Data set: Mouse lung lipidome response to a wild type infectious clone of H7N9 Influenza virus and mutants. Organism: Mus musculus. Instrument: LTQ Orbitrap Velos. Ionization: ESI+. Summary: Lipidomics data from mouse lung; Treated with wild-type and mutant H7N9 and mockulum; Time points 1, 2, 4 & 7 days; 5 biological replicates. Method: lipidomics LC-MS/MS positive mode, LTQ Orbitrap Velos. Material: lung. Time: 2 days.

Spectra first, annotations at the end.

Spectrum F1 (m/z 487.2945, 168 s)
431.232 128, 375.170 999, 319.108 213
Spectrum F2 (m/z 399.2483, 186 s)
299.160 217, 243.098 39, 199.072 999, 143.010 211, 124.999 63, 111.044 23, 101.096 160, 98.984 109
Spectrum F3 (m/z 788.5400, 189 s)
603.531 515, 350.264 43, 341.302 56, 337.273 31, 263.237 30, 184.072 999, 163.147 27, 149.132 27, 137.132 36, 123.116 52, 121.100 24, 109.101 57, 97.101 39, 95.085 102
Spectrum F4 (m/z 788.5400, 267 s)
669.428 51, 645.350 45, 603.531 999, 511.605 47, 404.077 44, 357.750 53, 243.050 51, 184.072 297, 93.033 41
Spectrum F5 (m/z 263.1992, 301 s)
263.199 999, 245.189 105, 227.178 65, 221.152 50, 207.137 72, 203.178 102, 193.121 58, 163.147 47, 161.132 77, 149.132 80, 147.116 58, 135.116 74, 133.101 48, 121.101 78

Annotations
F1 (487.2945): Ion C29H44O4P+, likely [M+H]+ of C29H43O4P; structure open.
Possible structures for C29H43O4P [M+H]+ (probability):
CC(C)(C)c1cc2c(c(C(C)(C)C)c1)OP(=O)(O)Oc1c(cc(C(C)(C)C)cc1C(C)(C)C)C2, p=33%
CC(C)(C)c1ccc2c(C(C)(C)C)c1Cc1c(C(C)(C)C)ccc(c1C(C)(C)C)OP(=O)(O)O2, p=4%
COP1(=O)Oc2c(cc(C(C)(C)C)cc2C(C)(C)C)-c2cc(C(C)(C)C)cc(C(C)(C)C)c2O1, p=4%
CC(C)(C)c1cc2c(c(C(C)(C)C)c1)Cc1c(cc(C(C)(C)C)cc1C(C)(C)C)OP(=O)(O)O2, p=4%
something else, p=55%
Peaks:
319.108: C17H20O4P+ loss of C12H24
375.170: C21H28O4P+ loss of C8H16
431.232: C25H36O4P+ loss of C4H8
F2 (399.2483): [M+H]+, C18H39O7P, CCCCOCCOP(=O)(OCCOCCCC)OCCOCCCC, Tri(butoxyethyl)phosphate [level 2].
Peaks:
98.984: H4O4P+
101.096: C6H13O+ (piece *CCOCCCC)
124.999: C2H6O4P+
143.010: C2H8O5P+
199.072: C6H16O5P+
243.098: C8H20O6P+ loss of C10H20O
299.160: C12H28O6P+ (piece *OP(=O)(OCCOCCCC)OCCOCCCC)
F3 (788.5400): Level 3: PS 36:2 | C42H78NO10P | [M+H]+. Sum composition; the individual chains are not resolved.
Peaks:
95.085: C7H11+
109.101: C8H13+
123.116: C9H15+
341.302: C21H41O3+
603.531: C39H71O4+ loss of C3H8NO6P
F4 (788.5400): Lipid: PS 36:2 (C42H78NO10P, [M+H]+).
Peaks:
93.033: C6H5O+
603.531: C39H71O4+ loss of C3H8NO6P
F5 (263.1992): The ion is C17H27O2+.
Peaks:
121.101: C9H13+ loss of C8H14O2
133.101: C10H13+ loss of C7H14O2
135.116: C10H15+ loss of C7H12O2
147.116: C11H15+ loss of C6H12O2
149.132: C11H17+ loss of C6H10O2
161.132: C12H17+ loss of C5H10O2
163.147: C12H19+ loss of C5H8O2
193.121: C12H17O2+ loss of C5H10
203.178: C15H23+ loss of C2H4O2
207.137: C13H19O2+ loss of C4H8
221.152: C14H21O2+ loss of C3H6
227.178: C17H23+ loss of 2 H2O
245.189: C17H25O+ loss of H2O
263.199: C17H27O2+ precursor
